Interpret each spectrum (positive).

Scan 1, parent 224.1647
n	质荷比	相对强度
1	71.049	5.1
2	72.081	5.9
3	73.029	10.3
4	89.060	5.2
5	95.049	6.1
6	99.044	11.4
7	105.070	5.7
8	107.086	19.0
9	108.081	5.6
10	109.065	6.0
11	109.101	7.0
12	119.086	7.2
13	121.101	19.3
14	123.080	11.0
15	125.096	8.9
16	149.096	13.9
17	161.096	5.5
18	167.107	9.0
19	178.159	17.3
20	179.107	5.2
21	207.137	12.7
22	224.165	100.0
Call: The ion is C13H22NO2+. Retention time: 2.1 min.
Assigned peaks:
- m/z 71.049 C4H7O+
- m/z 72.081 C4H10N+
- m/z 73.029 C3H5O2+
- m/z 95.049 C6H7O+
- m/z 99.044 C5H7O2+
- m/z 105.070 C8H9+
- m/z 107.086 C8H11+
- m/z 108.081 C7H10N+
- m/z 109.065 C7H9O+
- m/z 109.101 C8H13+
- m/z 119.086 C9H11+
- m/z 121.101 C9H13+
- m/z 123.080 C8H11O+
- m/z 125.096 C8H13O+ (loss of C5H9NO)
- m/z 149.096 C10H13O+ (loss of C3H9NO)
- m/z 161.096 C11H13O+ (loss of C2H9NO)
- m/z 167.107 C10H15O2+ (loss of C3H7N)
- m/z 178.159 C12H20N+ (loss of CH2O2)
- m/z 179.107 C11H15O2+ (loss of C2H7N)
- m/z 207.137 C13H19O2+ (loss of NH3)
- m/z 224.165 C13H22NO2+ (precursor)

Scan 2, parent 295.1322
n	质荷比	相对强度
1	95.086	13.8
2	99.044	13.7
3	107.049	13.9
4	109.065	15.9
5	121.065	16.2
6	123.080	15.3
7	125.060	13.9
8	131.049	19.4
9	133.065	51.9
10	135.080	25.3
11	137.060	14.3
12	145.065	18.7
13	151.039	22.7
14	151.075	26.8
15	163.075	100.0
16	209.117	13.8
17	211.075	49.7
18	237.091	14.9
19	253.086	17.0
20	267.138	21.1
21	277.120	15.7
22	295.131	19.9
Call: The ion is C19H19O3+. Retention time: 2.2 min.
Assigned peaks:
- m/z 95.086 C7H11+
- m/z 99.044 C5H7O2+
- m/z 107.049 C7H7O+
- m/z 109.065 C7H9O+
- m/z 121.065 C8H9O+
- m/z 123.080 C8H11O+
- m/z 125.060 C7H9O2+
- m/z 131.049 C9H7O+
- m/z 133.065 C9H9O+
- m/z 135.080 C9H11O+
- m/z 137.060 C8H9O2+
- m/z 145.065 C10H9O+
- m/z 151.039 C8H7O3+
- m/z 151.075 C9H11O2+
- m/z 163.075 C10H11O2+
- m/z 211.075 C14H11O2+ (loss of C5H8O)
- m/z 237.091 C16H13O2+ (loss of C3H6O)
- m/z 253.086 C16H13O3+ (loss of C3H6)
- m/z 267.138 C18H19O2+ (loss of CO)
- m/z 295.131 C19H19O3+ (precursor)

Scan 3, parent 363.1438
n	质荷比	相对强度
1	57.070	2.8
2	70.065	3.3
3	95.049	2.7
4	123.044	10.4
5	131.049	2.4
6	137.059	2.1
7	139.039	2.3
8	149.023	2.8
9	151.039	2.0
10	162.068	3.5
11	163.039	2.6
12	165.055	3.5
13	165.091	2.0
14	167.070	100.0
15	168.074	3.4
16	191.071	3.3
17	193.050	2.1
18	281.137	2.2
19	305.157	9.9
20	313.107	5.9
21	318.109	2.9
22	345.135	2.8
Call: The ion is C19H23O7+. Retention time: 1.7 min.
Assigned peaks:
- m/z 123.044 C7H7O2+
- m/z 167.070 C9H11O3+
- m/z 313.107 C18H17O5+ (loss of CH6O2)

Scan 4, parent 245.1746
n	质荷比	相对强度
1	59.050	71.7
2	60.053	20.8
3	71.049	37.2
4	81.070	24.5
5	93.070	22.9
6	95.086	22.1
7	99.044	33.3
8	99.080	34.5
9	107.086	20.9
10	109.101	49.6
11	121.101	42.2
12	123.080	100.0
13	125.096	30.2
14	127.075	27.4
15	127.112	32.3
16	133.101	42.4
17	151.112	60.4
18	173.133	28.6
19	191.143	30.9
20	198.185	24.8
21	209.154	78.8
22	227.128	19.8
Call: Ion C13H25O4+, likely [M+H]+ of C13H24O4; structure open. Retention time: 2.1 min.
Assigned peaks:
- m/z 59.050 C3H7O+
- m/z 71.049 C4H7O+
- m/z 81.070 C6H9+
- m/z 93.070 C7H9+
- m/z 95.086 C7H11+
- m/z 99.044 C5H7O2+
- m/z 99.080 C6H11O+
- m/z 107.086 C8H11+
- m/z 109.101 C8H13+
- m/z 121.101 C9H13+
- m/z 123.080 C8H11O+
- m/z 125.096 C8H13O+
- m/z 127.075 C7H11O2+
- m/z 127.112 C8H15O+
- m/z 133.101 C10H13+
- m/z 151.112 C10H15O+ (loss of C3H10O3)
- m/z 173.133 C13H17+ (loss of H8O4)
- m/z 191.143 C13H19O+ (loss of 3 H2O)
- m/z 209.154 C13H21O2+ (loss of 2 H2O)

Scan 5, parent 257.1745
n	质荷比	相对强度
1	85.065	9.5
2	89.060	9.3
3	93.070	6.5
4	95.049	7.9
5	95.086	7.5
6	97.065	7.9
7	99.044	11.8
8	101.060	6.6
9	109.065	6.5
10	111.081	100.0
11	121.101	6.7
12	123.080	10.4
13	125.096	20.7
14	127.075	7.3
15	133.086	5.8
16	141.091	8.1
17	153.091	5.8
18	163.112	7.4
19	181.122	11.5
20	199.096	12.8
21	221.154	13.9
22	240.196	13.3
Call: The ion is C14H25O4+. Retention time: 1.9 min.
Assigned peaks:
- m/z 85.065 C5H9O+
- m/z 93.070 C7H9+
- m/z 95.049 C6H7O+
- m/z 95.086 C7H11+
- m/z 97.065 C6H9O+
- m/z 99.044 C5H7O2+
- m/z 101.060 C5H9O2+
- m/z 109.065 C7H9O+
- m/z 111.081 C7H11O+
- m/z 121.101 C9H13+
- m/z 123.080 C8H11O+
- m/z 125.096 C8H13O+
- m/z 127.075 C7H11O2+
- m/z 141.091 C8H13O2+
- m/z 153.091 C9H13O2+
- m/z 163.112 C11H15O+ (loss of C3H10O3)
- m/z 181.122 C11H17O2+ (loss of C3H8O2)
- m/z 199.096 C10H15O4+ (loss of C4H10)
- m/z 221.154 C14H21O2+ (loss of 2 H2O)

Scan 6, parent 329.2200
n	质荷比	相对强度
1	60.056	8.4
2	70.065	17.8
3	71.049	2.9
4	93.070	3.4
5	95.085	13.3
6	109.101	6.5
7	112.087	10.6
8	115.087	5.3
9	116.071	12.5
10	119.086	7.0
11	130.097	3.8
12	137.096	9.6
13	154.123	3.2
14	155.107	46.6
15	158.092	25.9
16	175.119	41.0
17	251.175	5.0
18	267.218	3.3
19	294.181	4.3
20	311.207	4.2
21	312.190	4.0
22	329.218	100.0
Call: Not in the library, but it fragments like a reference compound (CCCC=CC(=O)NC(CCCNC(=N)N)C(=O)O) offset by +58.0419 = +C3H6O. 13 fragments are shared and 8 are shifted. That gives C15H28N4O4 ([M+H]+). Treat the relationship as a lead only. Retention time: 2.1 min.
Assigned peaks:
- m/z 70.065 C4H8N+
- m/z 112.087 C5H10N3+
- m/z 115.087 C5H11N2O+
- m/z 116.071 C5H10NO2+
- m/z 130.097 C5H12N3O+
- m/z 137.096 C9H13O+
- m/z 155.107 C9H15O2+
- m/z 158.092 C6H12N3O2+
- m/z 175.119 C6H15N4O2+
- m/z 251.175 C14H23N2O2+ (loss of CH6N2O2)
- m/z 311.207 C15H27N4O3+ (loss of H2O)
- m/z 312.190 C15H26N3O4+ (loss of NH3)
- m/z 329.218 C15H29N4O4+ (precursor)

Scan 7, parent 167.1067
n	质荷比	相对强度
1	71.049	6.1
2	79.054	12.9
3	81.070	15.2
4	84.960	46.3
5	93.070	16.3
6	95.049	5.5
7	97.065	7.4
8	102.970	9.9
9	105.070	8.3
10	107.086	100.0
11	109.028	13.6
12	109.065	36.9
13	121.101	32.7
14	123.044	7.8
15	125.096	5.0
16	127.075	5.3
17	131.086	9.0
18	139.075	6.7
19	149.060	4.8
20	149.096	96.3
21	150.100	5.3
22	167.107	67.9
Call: The ion is C10H15O2+. Retention time: 2.0 min.
Assigned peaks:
- m/z 71.049 C4H7O+ (loss of C6H8O)
- m/z 79.054 C6H7+ (loss of C4H8O2)
- m/z 81.070 C6H9+ (loss of C4H6O2)
- m/z 93.070 C7H9+ (loss of C3H6O2)
- m/z 95.049 C6H7O+ (loss of C4H8O)
- m/z 97.065 C6H9O+ (loss of C4H6O)
- m/z 105.070 C8H9+ (loss of C2H6O2)
- m/z 107.086 C8H11+ (loss of C2H4O2)
- m/z 109.028 C6H5O2+ (loss of C4H10)
- m/z 109.065 C7H9O+ (loss of C3H6O)
- m/z 121.101 C9H13+ (loss of CH2O2)
- m/z 123.044 C7H7O2+ (loss of C3H8)
- m/z 125.096 C8H13O+ (loss of C2H2O)
- m/z 127.075 C7H11O2+ (loss of C3H4)
- m/z 131.086 C10H11+ (loss of 2 H2O)
- m/z 139.075 C8H11O2+ (loss of C2H4)
- m/z 149.096 C10H13O+ (loss of H2O)
- m/z 167.107 C10H15O2+ (precursor)

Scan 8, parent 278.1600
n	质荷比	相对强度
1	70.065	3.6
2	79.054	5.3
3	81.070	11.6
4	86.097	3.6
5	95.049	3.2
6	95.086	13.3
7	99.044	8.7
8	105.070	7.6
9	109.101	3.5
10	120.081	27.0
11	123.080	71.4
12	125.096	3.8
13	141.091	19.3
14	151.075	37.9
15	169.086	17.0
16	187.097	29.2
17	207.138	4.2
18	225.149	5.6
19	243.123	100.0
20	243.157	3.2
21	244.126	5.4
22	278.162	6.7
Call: The ion is C12H24NO6+. Retention time: 1.8 min.
Assigned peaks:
- m/z 79.054 C6H7+
- m/z 81.070 C6H9+
- m/z 95.086 C7H11+
- m/z 99.044 C5H7O2+
- m/z 105.070 C8H9+
- m/z 123.080 C8H11O+
- m/z 141.091 C8H13O2+
- m/z 151.075 C9H11O2+
- m/z 169.086 C9H13O3+
- m/z 187.097 C9H15O4+ (loss of C3H9NO2)
- m/z 243.123 C12H19O5+ (loss of H2O + NH3)
- m/z 278.162 C12H24NO6+ (precursor)

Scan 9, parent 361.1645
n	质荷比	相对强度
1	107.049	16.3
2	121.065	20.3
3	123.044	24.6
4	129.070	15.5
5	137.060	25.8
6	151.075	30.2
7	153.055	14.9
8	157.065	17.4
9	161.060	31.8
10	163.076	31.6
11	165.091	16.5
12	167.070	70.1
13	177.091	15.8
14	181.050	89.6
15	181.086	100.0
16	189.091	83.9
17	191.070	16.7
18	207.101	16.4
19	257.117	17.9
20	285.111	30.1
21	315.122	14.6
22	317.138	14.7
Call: The ion is C20H25O6+. Retention time: 2.2 min.
Assigned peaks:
- m/z 107.049 C7H7O+
- m/z 121.065 C8H9O+
- m/z 123.044 C7H7O2+
- m/z 129.070 C10H9+
- m/z 137.060 C8H9O2+
- m/z 151.075 C9H11O2+
- m/z 153.055 C8H9O3+
- m/z 157.065 C11H9O+
- m/z 161.060 C10H9O2+
- m/z 163.076 C10H11O2+
- m/z 165.091 C10H13O2+
- m/z 167.070 C9H11O3+
- m/z 177.091 C11H13O2+
- m/z 181.050 C9H9O4+
- m/z 181.086 C10H13O3+
- m/z 189.091 C12H13O2+
- m/z 191.070 C11H11O3+
- m/z 207.101 C12H15O3+
- m/z 257.117 C16H17O3+
- m/z 285.111 C17H17O4+ (loss of C3H8O2)
- m/z 315.122 C18H19O5+ (loss of C2H6O)
- m/z 317.138 C18H21O5+ (loss of C2H4O)

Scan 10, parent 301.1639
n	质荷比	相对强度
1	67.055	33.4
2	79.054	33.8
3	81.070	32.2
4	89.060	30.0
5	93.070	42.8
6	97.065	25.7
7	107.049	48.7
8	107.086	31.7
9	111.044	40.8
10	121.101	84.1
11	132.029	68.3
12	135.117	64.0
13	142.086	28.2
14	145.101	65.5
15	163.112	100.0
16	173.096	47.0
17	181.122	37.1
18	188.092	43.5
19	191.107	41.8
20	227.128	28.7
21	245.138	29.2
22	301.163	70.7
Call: The ion is C15H25O6+. Retention time: 2.2 min.
Assigned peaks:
- m/z 67.055 C5H7+
- m/z 79.054 C6H7+
- m/z 81.070 C6H9+
- m/z 89.060 C4H9O2+
- m/z 93.070 C7H9+
- m/z 97.065 C6H9O+
- m/z 107.049 C7H7O+
- m/z 107.086 C8H11+
- m/z 111.044 C6H7O2+
- m/z 121.101 C9H13+
- m/z 135.117 C10H15+
- m/z 145.101 C11H13+
- m/z 163.112 C11H15O+
- m/z 173.096 C12H13O+
- m/z 181.122 C11H17O2+
- m/z 191.107 C12H15O2+
- m/z 227.128 C12H19O4+ (loss of C3H6O2)
- m/z 245.138 C12H21O5+ (loss of C3H4O)
- m/z 301.163 C15H25O6+ (precursor)

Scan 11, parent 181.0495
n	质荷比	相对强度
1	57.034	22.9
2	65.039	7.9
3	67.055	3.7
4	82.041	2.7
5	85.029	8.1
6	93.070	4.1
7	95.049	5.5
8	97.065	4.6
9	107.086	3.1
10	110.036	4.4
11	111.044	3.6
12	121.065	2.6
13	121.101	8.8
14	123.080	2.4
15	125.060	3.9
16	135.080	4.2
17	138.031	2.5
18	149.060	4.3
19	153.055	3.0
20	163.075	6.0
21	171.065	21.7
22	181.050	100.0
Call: The ion is C9H9O4+. Retention time: 1.9 min.
Assigned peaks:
- m/z 57.034 C3H5O+
- m/z 65.039 C5H5+
- m/z 67.055 C5H7+
- m/z 85.029 C4H5O2+ (loss of C5H4O2)
- m/z 93.070 C7H9+ (loss of C2O4)
- m/z 95.049 C6H7O+ (loss of C3H2O3)
- m/z 97.065 C6H9O+ (loss of C3O3)
- m/z 110.036 C6H6O2+•
- m/z 111.044 C6H7O2+ (loss of C3H2O2)
- m/z 125.060 C7H9O2+ (loss of C2O2)
- m/z 138.031 C7H6O3+•
- m/z 153.055 C8H9O3+ (loss of CO)
- m/z 181.050 C9H9O4+ (precursor)

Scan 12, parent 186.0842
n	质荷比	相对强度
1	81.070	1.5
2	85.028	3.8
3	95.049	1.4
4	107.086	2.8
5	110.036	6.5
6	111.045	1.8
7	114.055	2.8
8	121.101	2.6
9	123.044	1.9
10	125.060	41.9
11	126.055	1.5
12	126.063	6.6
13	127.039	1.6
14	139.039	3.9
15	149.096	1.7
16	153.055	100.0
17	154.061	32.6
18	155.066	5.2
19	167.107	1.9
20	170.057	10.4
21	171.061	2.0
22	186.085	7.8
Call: Unassigned. Retention time: 2.0 min.

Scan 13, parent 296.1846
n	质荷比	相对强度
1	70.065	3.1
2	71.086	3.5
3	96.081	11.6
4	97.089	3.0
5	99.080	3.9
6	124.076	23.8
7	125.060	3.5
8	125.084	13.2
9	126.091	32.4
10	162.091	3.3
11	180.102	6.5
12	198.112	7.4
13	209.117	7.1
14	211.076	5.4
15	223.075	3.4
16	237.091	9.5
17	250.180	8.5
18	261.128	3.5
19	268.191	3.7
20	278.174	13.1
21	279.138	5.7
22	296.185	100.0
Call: The ion is C16H26NO4+. Retention time: 2.1 min.
Assigned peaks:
- m/z 70.065 C4H8N+
- m/z 71.086 C5H11+
- m/z 96.081 C6H10N+
- m/z 99.080 C6H11O+
- m/z 124.076 C7H10NO+
- m/z 125.060 C7H9O2+
- m/z 126.091 C7H12NO+
- m/z 162.091 C10H12NO+
- m/z 180.102 C10H14NO2+
- m/z 198.112 C10H16NO3+ (loss of C6H10O)
- m/z 209.117 C12H17O3+ (loss of C4H9NO)
- m/z 250.180 C15H24NO2+ (loss of CH2O2)
- m/z 268.191 C15H26NO3+ (loss of CO)
- m/z 278.174 C16H24NO3+ (loss of H2O)
- m/z 296.185 C16H26NO4+ (precursor)

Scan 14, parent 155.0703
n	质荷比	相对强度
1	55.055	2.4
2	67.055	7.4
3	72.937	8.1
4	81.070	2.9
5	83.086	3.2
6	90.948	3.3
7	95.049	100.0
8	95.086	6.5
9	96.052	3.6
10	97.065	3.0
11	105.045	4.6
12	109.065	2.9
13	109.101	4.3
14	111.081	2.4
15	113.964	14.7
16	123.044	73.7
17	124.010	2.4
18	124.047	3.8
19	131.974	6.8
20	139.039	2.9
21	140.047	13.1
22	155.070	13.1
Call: The ion is C8H11O3+. Possibly formed in the source. Retention time: 2.0 min.
Assigned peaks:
- m/z 67.055 C5H7+ (loss of C3H4O3)
- m/z 95.049 C6H7O+ (loss of C2H4O2)
- m/z 123.044 C7H7O2+ (loss of CH4O)
- m/z 140.047 C7H8O3+•
- m/z 155.070 C8H11O3+ (precursor)

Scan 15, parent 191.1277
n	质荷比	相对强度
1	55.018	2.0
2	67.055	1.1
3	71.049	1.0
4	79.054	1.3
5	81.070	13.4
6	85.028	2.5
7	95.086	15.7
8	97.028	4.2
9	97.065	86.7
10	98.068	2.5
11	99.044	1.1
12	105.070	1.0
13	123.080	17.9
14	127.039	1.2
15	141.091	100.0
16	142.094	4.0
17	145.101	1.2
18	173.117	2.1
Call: Ion C9H19O4+, likely [M+H]+ of C9H18O4; structure open. Retention time: 1.7 min.
Assigned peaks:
- m/z 81.070 C6H9+
- m/z 95.086 C7H11+ (loss of C2H8O4)
- m/z 97.028 C5H5O2+ (loss of C4H14O2)
- m/z 97.065 C6H9O+ (loss of C3H10O3)
- m/z 123.080 C8H11O+ (loss of CH8O3)
- m/z 141.091 C8H13O2+ (loss of CH6O2)
Possible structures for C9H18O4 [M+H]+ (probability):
- 2-(methoxymethyl)-4,6-dimethyloxane-3,5-diol, COCC1OC(C)C(O)C(C)C1O, p=4%
- methyl (6S)-6,8-dihydroxyoctanoate, COC(=O)CCCCC(O)CCO, p=4%
- 2-(methoxymethyl)-5,6-dimethyloxane-3,4-diol, COCC1OC(C)C(C)C(O)C1O, p=4%
- something else, p=88%

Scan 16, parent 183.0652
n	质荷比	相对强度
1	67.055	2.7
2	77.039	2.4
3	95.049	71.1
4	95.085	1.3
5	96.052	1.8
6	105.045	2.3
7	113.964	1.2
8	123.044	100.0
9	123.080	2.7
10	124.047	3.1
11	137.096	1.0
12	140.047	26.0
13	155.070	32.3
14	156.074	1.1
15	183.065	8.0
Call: Putatively Syringaldehyde (C9H10O4, [M+H]+): COc1cc(C=O)cc(OC)c1O. Class: Benzenoids / Phenols. Retention time: 2.0 min.
Assigned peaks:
- m/z 67.055 C5H7+
- m/z 77.039 C6H5+ phenyl
- m/z 95.049 C6H7O+ (loss of C3H4O3)
- m/z 123.044 C7H7O2+ (loss of C2H4O2)
- m/z 140.047 C7H8O3+•
- m/z 155.070 C8H11O3+ (loss of CO)
- m/z 183.065 C9H11O4+ (precursor)

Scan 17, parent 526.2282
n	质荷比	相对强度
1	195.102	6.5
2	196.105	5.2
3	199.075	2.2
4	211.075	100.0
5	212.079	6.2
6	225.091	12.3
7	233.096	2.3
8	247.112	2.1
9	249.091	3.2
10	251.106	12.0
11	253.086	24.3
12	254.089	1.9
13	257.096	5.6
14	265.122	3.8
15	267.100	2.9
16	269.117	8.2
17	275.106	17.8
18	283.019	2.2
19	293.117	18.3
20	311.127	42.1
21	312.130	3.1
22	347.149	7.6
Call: Ion C25H36NO11+, likely [M+NH4]+ of C25H32O11; structure open. Likely class: Diarylheptanoids. Retention time: 1.7 min.
Assigned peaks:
- m/z 195.102 C11H15O3+
- m/z 211.075 C14H11O2+
- m/z 225.091 C15H13O2+
- m/z 251.106 C17H15O2+
- m/z 253.086 C16H13O3+
- m/z 257.096 C19H13O+
- m/z 269.117 C17H17O3+
- m/z 275.106 C19H15O2+
- m/z 347.149 C19H23O6+

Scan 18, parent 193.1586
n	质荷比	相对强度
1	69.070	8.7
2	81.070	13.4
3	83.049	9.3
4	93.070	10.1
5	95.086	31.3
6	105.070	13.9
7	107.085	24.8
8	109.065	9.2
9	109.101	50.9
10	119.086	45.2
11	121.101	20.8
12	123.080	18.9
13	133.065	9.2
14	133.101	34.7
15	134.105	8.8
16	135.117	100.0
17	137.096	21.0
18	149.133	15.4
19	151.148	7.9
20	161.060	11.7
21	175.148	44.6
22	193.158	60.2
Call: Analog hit: 12-Hydroxy lauric acid | O=C(O)CCCCCCCCCCCO | [M+H-2H2O]+ | delta +12.0000 | +C. (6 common, 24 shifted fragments) That gives C13H21O+. The link is tentative. Retention time: 2.3 min.
Assigned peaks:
- m/z 69.070 C5H9+
- m/z 81.070 C6H9+
- m/z 83.049 C5H7O+
- m/z 93.070 C7H9+
- m/z 95.086 C7H11+ (loss of C6H10O)
- m/z 105.070 C8H9+ (loss of C5H12O)
- m/z 107.085 C8H11+ (loss of C5H10O)
- m/z 109.065 C7H9O+ (loss of C6H12)
- m/z 109.101 C8H13+ (loss of C5H8O)
- m/z 119.086 C9H11+ (loss of C4H10O)
- m/z 121.101 C9H13+ (loss of C4H8O)
- m/z 123.080 C8H11O+ (loss of C5H10)
- m/z 133.101 C10H13+ (loss of C3H8O)
- m/z 135.117 C10H15+ (loss of C3H6O)
- m/z 137.096 C9H13O+ (loss of C4H8)
- m/z 149.133 C11H17+ (loss of C2H4O)
- m/z 151.148 C11H19+ (loss of C2H2O)
- m/z 175.148 C13H19+ (loss of H2O)
- m/z 193.158 C13H21O+ (precursor)

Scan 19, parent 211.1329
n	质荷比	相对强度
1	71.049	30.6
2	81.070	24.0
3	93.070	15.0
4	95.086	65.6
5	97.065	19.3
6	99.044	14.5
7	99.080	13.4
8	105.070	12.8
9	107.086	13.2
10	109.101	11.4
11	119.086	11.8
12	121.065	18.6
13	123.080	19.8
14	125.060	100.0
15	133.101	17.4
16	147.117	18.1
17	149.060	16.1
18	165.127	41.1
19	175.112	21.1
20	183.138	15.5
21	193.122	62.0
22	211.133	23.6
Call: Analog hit: 2-(6-hydroxy-6-methyloctyl)-2H-furan-5-one | CCC(C)(O)CCCCCC1C=CC(=O)O1 | [M+H-H2O]+ | delta +1.9793 | +O -CH2. (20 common, 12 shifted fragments) Ion formula C12H19O3+. Treat the relationship as a lead only. Retention time: 2.1 min.
Assigned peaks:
- m/z 71.049 C4H7O+
- m/z 81.070 C6H9+
- m/z 93.070 C7H9+
- m/z 95.086 C7H11+
- m/z 97.065 C6H9O+
- m/z 99.044 C5H7O2+
- m/z 99.080 C6H11O+
- m/z 105.070 C8H9+
- m/z 107.086 C8H11+
- m/z 109.101 C8H13+
- m/z 119.086 C9H11+ (loss of C3H8O3)
- m/z 121.065 C8H9O+ (loss of C4H10O2)
- m/z 123.080 C8H11O+ (loss of C4H8O2)
- m/z 125.060 C7H9O2+ (loss of C5H10O)
- m/z 133.101 C10H13+ (loss of C2H6O3)
- m/z 147.117 C11H15+ (loss of CH2O2 + H2O)
- m/z 165.127 C11H17O+ (loss of CH2O2)
- m/z 175.112 C12H15O+ (loss of 2 H2O)
- m/z 193.122 C12H17O2+ (loss of H2O)
- m/z 211.133 C12H19O3+ (precursor)

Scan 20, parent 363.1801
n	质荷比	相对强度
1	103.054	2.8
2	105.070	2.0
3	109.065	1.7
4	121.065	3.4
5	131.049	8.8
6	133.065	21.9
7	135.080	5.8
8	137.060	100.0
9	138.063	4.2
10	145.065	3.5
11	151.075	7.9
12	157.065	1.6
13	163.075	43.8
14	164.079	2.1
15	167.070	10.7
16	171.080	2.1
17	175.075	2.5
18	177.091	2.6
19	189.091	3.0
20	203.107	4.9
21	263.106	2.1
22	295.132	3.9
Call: Tentative: Secoisolariciresinol (C20H26O6, [M+H]+), COc1cc(CC(CO)C(CO)Cc2ccc(O)c(OC)c2)ccc1O, or a close isomer. (Dibenzylbutane lignans). Retention time: 2.2 min.
Assigned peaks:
- m/z 103.054 C8H7+
- m/z 105.070 C8H9+
- m/z 131.049 C9H7O+
- m/z 133.065 C9H9O+
- m/z 135.080 C9H11O+
- m/z 137.060 C8H9O2+
- m/z 145.065 C10H9O+
- m/z 151.075 C9H11O2+
- m/z 157.065 C11H9O+
- m/z 163.075 C10H11O2+
- m/z 171.080 C12H11O+
- m/z 175.075 C11H11O2+
- m/z 189.091 C12H13O2+
- m/z 203.107 C13H15O2+

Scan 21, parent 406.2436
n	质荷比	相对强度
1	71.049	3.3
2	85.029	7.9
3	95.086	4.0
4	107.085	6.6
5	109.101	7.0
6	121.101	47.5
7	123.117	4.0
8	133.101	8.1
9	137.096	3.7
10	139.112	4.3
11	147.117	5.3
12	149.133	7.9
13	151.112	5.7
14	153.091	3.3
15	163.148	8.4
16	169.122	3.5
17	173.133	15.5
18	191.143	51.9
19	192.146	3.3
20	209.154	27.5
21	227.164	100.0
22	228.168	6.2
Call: Ion C19H36NO8+, likely [M+NH4]+ of C19H32O8; structure open. Retention time: 2.1 min.
Assigned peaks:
- m/z 85.029 C4H5O2+
- m/z 107.085 C8H11+
- m/z 109.101 C8H13+
- m/z 121.101 C9H13+
- m/z 123.117 C9H15+
- m/z 133.101 C10H13+
- m/z 139.112 C9H15O+
- m/z 147.117 C11H15+
- m/z 149.133 C11H17+
- m/z 151.112 C10H15O+
- m/z 163.148 C12H19+
- m/z 173.133 C13H17+
- m/z 191.143 C13H19O+
- m/z 209.154 C13H21O2+
- m/z 227.164 C13H23O3+

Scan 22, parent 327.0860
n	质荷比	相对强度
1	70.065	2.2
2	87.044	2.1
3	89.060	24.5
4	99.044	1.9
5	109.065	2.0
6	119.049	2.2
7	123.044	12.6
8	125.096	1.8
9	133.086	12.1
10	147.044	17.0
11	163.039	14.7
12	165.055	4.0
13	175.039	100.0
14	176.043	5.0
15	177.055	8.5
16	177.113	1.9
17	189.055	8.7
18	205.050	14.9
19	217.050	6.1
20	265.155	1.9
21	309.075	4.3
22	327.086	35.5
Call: The ion is C18H15O6+. Likely class: Flavonoids. Retention time: 2.0 min.
Assigned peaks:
- m/z 123.044 C7H7O2+
- m/z 147.044 C9H7O2+
- m/z 163.039 C9H7O3+
- m/z 175.039 C10H7O3+
- m/z 177.055 C10H9O3+
- m/z 189.055 C11H9O3+
- m/z 205.050 C11H9O4+
- m/z 217.050 C12H9O4+
- m/z 309.075 C18H13O5+ (loss of H2O)
- m/z 327.086 C18H15O6+ (precursor)

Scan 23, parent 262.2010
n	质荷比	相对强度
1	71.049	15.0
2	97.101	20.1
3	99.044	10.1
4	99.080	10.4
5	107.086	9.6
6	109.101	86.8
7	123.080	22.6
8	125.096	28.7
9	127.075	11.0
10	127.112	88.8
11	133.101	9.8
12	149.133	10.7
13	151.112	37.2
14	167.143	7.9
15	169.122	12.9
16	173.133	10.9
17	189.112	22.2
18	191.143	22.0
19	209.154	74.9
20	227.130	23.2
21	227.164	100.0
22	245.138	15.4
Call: Ion C13H28NO4+, likely [M+NH4]+ of C13H24O4; structure open. Retention time: 2.2 min.
Assigned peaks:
- m/z 71.049 C4H7O+
- m/z 97.101 C7H13+
- m/z 99.044 C5H7O2+
- m/z 99.080 C6H11O+
- m/z 107.086 C8H11+
- m/z 109.101 C8H13+
- m/z 123.080 C8H11O+
- m/z 125.096 C8H13O+
- m/z 127.075 C7H11O2+
- m/z 127.112 C8H15O+
- m/z 133.101 C10H13+
- m/z 149.133 C11H17+
- m/z 151.112 C10H15O+
- m/z 167.143 C11H19O+ (loss of C2H9NO3)
- m/z 169.122 C10H17O2+ (loss of C3H11NO2)
- m/z 173.133 C13H17+ (loss of H11NO4)
- m/z 189.112 C9H17O4+ (loss of C4H11N)
- m/z 191.143 C13H19O+ (loss of H9NO3)
- m/z 209.154 C13H21O2+ (loss of 2 H2O + NH3)
- m/z 227.164 C13H23O3+ (loss of H2O + NH3)
Possible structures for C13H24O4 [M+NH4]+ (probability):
- CC(=O)CCC(O)C1(C)CCC(C(C)(C)O)O1, p=11%
- something else, p=89%

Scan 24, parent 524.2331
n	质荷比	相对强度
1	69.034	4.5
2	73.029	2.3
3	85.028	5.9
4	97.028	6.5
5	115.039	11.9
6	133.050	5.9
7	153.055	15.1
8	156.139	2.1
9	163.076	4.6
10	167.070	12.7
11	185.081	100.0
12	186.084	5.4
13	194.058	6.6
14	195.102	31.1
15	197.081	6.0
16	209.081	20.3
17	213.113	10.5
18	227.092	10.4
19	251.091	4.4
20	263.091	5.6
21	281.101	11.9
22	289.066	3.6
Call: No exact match. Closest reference: Kelampayoside A, COc1cc(OC2OC(COC3OCC(O)(CO)C3O)C(O)C(O)C2O)cc(OC)c1OC ([M+NH4]+ 496.2025), shifted by +28.0313 (+C2H4). 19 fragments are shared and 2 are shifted. That gives C22H34O13 ([M+NH4]+). The scaffold is a hypothesis. Retention time: 1.6 min.
Assigned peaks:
- m/z 69.034 C4H5O+
- m/z 85.028 C4H5O2+
- m/z 97.028 C5H5O2+
- m/z 115.039 C5H7O3+
- m/z 133.050 C5H9O4+
- m/z 153.055 C8H9O3+
- m/z 167.070 C9H11O3+
- m/z 185.081 C9H13O4+
- m/z 195.102 C11H15O3+
- m/z 197.081 C10H13O4+
- m/z 209.081 C11H13O4+
- m/z 213.113 C11H17O4+
- m/z 227.092 C11H15O5+
- m/z 251.091 C13H15O5+
- m/z 263.091 C14H15O5+
- m/z 281.101 C14H17O6+

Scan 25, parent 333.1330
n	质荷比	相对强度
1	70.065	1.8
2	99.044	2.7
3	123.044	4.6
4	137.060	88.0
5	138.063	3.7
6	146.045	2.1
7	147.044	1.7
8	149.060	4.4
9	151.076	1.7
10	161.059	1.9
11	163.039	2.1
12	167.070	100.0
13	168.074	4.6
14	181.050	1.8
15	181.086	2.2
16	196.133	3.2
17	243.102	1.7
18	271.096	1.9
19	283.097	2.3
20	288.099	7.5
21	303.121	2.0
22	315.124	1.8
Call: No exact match. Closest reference: Epiafzelechin Trimethyl Ether, COc1ccc(C2Oc3cc(OC)cc(OC)c3CC2O)cc1 ([M+H]+ 317.1384), shifted by +15.9949 (+O). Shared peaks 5, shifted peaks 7. That gives C18H20O6 ([M+H]+). The link is tentative. Retention time: 1.7 min.
Assigned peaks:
- m/z 123.044 C7H7O2+
- m/z 137.060 C8H9O2+
- m/z 151.076 C9H11O2+
- m/z 161.059 C10H9O2+
- m/z 167.070 C9H11O3+
- m/z 181.086 C10H13O3+

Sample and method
Source given for the study: environmental samples
Instrument: Q Exactive
Preparation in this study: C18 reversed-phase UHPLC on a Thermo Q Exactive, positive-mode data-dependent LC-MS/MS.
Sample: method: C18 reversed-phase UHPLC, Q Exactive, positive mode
Study: EMP 500 Metabolomics
